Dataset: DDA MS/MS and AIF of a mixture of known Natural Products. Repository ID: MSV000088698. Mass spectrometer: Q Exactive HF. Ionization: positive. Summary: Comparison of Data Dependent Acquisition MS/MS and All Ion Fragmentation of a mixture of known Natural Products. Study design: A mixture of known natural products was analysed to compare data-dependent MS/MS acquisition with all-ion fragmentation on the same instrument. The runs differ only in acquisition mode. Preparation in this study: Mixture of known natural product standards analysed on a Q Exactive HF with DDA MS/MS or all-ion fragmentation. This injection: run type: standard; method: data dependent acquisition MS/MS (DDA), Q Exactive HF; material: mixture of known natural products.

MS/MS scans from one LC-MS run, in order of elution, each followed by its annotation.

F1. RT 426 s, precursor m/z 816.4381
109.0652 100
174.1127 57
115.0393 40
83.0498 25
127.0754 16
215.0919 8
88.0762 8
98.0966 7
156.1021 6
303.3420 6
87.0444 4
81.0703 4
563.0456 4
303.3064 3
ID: C40H66NO16+; most likely C40H65NO16 as [M+H]+. No structure assigned. (p = 0.99).
Annotated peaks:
- 83.0498 C5H7O+
- 87.0444 C4H7O2+
- 88.0762 C4H10NO+
- 98.0966 C6H12N+
- 109.0652 C7H9O+
- 115.0393 C5H7O3+
- 127.0754 C7H11O2+
- 156.1021 C8H14NO2+
- 174.1127 C8H16NO3+
- 215.0919 C10H15O5+
Possible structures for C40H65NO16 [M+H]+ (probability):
- 0.07 COC1C(O)CC(=O)OC(C)CC=CC=CC(O)C(C)CC(CC=O)C1OC1OC(C)C(OC2CC(C)(O)C(OC(=O)CC(C)C(=O)O)C(C)O2)C(N(C)C)C1O (in silico)
- 0.05 Maridomycin V, CCC(=O)OC1CC(=O)OC(C)CC2OC2C=CC(O)C(C)CC(CC=O)C(OC2OC(C)C(OC3CC(C)(O)C(OC(C)=O)C(C)O3)C(N(C)C)C2O)C1OC
- 0.05 Maridomycin IV, CCC(=O)OC1C(C)OC(OC2C(C)OC(OC3C(CC=O)CC(C)C(O)C=CC4OC4CC(C)OC(=O)CC(OC(C)=O)C3OC)C(O)C2N(C)C)CC1(C)O
- 0.83 not listed

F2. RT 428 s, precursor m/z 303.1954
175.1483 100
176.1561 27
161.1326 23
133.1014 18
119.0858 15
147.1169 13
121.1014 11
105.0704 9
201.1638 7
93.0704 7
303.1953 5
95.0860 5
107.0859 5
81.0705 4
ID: Composition C19H27O3+; not identified further. (p = 1.00).
Annotated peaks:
- 81.0705 C6H9+
- 93.0704 C7H9+
- 95.0860 C7H11+
- 105.0704 C8H9+
- 107.0859 C8H11+
- 119.0858 C9H11+
- 121.1014 C9H13+
- 133.1014 C10H13+
- 147.1169 C11H15+
- 161.1326 C12H17+
- 175.1483 C13H19+
- 176.1561 C13H20+•
- 201.1638 C15H21+
- 303.1953 precursor

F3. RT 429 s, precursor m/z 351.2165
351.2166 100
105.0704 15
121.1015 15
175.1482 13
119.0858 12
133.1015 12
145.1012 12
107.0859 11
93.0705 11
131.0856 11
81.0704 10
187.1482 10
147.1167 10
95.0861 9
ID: Composition C20H31O5+; not identified further. (p = 1.00).
Annotated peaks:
- 81.0704 C6H9+
- 93.0705 C7H9+
- 95.0861 C7H11+
- 105.0704 C8H9+
- 107.0859 C8H11+
- 119.0858 C9H11+
- 121.1015 C9H13+
- 131.0856 C10H11+
- 133.1015 C10H13+
- 145.1012 C11H13+
- 147.1167 C11H15+
- 175.1482 C13H19+
- 187.1482 C14H19+
- 351.2166 precursor

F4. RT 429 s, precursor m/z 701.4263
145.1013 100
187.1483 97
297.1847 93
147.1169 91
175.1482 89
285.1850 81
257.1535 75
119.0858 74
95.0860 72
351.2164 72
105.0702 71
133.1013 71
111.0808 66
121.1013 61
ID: Composition C40H61O10+; not identified further. (p = 1.00).
Annotated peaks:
- 95.0860 C7H11+
- 105.0702 C8H9+
- 111.0808 C7H11O+
- 119.0858 C9H11+
- 121.1013 C9H13+
- 133.1013 C10H13+
- 145.1013 C11H13+
- 147.1169 C11H15+
- 175.1482 C13H19+
- 187.1483 C14H19+
- 257.1535 C17H21O2+
- 285.1850 C19H25O2+
- 297.1847 C20H25O2+
- 351.2164 C20H31O5+

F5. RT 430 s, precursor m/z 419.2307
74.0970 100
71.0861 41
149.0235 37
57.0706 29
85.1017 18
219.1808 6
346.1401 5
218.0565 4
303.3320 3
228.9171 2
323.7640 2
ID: Unassigned.

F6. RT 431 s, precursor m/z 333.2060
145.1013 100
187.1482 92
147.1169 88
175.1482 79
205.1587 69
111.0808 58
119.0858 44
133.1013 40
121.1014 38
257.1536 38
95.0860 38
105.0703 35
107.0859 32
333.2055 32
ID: Composition C20H29O4+; not identified further. (p = 1.00).
Annotated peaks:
- 95.0860 C7H11+
- 105.0703 C8H9+
- 107.0859 C8H11+
- 111.0808 C7H11O+
- 119.0858 C9H11+
- 121.1014 C9H13+
- 133.1013 C10H13+
- 145.1013 C11H13+
- 147.1169 C11H15+
- 175.1482 C13H19+
- 187.1482 C14H19+
- 205.1587 C14H21O+
- 257.1536 C17H21O2+ loss of C3H8O2
- 333.2055 precursor

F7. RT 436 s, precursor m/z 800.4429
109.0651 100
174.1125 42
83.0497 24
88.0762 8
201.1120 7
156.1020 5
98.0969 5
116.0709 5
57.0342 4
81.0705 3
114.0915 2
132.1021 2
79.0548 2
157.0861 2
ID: Composition C40H66NO15+; not identified further. (p = 1.00).
Annotated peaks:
- 83.0497 C5H7O+
- 88.0762 C4H10NO+
- 98.0969 C6H12N+
- 109.0651 C7H9O+
- 116.0709 C5H10NO2+
- 156.1020 C8H14NO2+
- 174.1125 C8H16NO3+
- 201.1120 C10H17O4+

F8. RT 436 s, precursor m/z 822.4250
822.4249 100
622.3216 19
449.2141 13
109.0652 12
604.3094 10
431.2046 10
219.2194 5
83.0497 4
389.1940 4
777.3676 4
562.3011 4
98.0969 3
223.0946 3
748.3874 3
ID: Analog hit: josamycin | COC1C(OC(C)=O)CC(=O)OC(C)CC=CC=CC(O)C(C)CC(CC=O)C1OC1OC(C)C(OC2CC(C)(O)C(OC(=O)CC(C)C)C(C)O2)C(N(C)C)C1O | [M+Na]+ | delta -28.0313 | -C2H4. 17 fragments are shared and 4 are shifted. Likely C40H65NO15, observed as [M+Na]+. The scaffold is a hypothesis.
Annotated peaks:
- 83.0497 C5H7O+
- 98.0969 C6H12N+
- 109.0652 C7H9O+
- 223.0946 C10H16NaO4+
- 389.1940 C20H30NaO6+
- 431.2046 C22H32NaO7+
- 562.3011 C30H44NO9+
- 604.3094 C30H47NNaO10+
- 748.3874 C37H59NNaO13+ loss of C3H6O2
- 777.3676 C38H58NaO15+ loss of C2H7N
- 822.4249 precursor

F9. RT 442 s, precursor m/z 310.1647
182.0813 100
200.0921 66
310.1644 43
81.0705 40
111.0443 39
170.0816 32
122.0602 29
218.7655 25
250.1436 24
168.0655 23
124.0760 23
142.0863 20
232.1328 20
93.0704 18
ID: Composition C16H24NO5+; not identified further. (p = 1.00).
Annotated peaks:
- 81.0705 C6H9+
- 93.0704 C7H9+
- 111.0443 C6H7O2+
- 122.0602 C7H8NO+
- 124.0760 C7H10NO+
- 142.0863 C7H12NO2+
- 168.0655 C8H10NO3+
- 170.0816 C8H12NO3+
- 182.0813 C9H12NO3+
- 200.0921 C9H14NO4+
- 232.1328 C14H18NO2+ loss of C2H6O3
- 250.1436 C14H20NO3+ loss of C2H4O2
- 310.1644 precursor

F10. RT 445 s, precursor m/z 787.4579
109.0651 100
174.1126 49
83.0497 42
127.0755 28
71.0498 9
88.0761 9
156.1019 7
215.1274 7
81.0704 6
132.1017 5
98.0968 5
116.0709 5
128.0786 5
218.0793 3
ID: Composition C39H67N2O14+; not identified further. (p = 0.92).
Annotated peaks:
- 71.0498 C4H7O+
- 81.0704 C6H9+
- 83.0497 C5H7O+
- 88.0761 C4H10NO+
- 98.0968 C6H12N+
- 109.0651 C7H9O+
- 116.0709 C5H10NO2+
- 127.0755 C7H11O2+
- 132.1017 C6H14NO2+
- 156.1019 C8H14NO2+
- 174.1126 C8H16NO3+
- 215.1274 C11H19O4+

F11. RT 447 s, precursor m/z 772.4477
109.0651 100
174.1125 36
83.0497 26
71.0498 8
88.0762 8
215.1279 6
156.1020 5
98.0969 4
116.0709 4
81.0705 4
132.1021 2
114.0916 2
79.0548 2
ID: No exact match. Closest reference: Turimycin H-5, COC1C(O)CC(=O)OC(C)CC=CC=CC(O)C(C)CC(CC=O)C1OC1OC(C)C(OC2CC(C)(O)C(OC(=O)CC(C)C)C(C)O2)C(N(C)C)C1O ([M+H]+ 786.4634), shifted by -14.0157 (-CH2). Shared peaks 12, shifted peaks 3. Likely C39H65NO14, observed as [M+H]+. Most simply one CH2 fewer (demethylated form or lower homolog), position undetermined.
Annotated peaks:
- 71.0498 C4H7O+
- 79.0548 C6H7+
- 81.0705 C6H9+
- 83.0497 C5H7O+
- 88.0762 C4H10NO+
- 98.0969 C6H12N+
- 109.0651 C7H9O+
- 114.0916 C6H12NO+
- 116.0709 C5H10NO2+
- 132.1021 C6H14NO2+
- 156.1020 C8H14NO2+
- 174.1125 C8H16NO3+
- 215.1279 C11H19O4+

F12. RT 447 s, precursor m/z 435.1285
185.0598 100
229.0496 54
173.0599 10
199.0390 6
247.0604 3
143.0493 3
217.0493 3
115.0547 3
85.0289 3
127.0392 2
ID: Composition C21H23O10+; not identified further. (p = 0.93).
Annotated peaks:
- 173.0599 C11H9O2+
- 185.0598 C12H9O2+
- 199.0390 C12H7O3+
- 229.0496 C13H9O4+
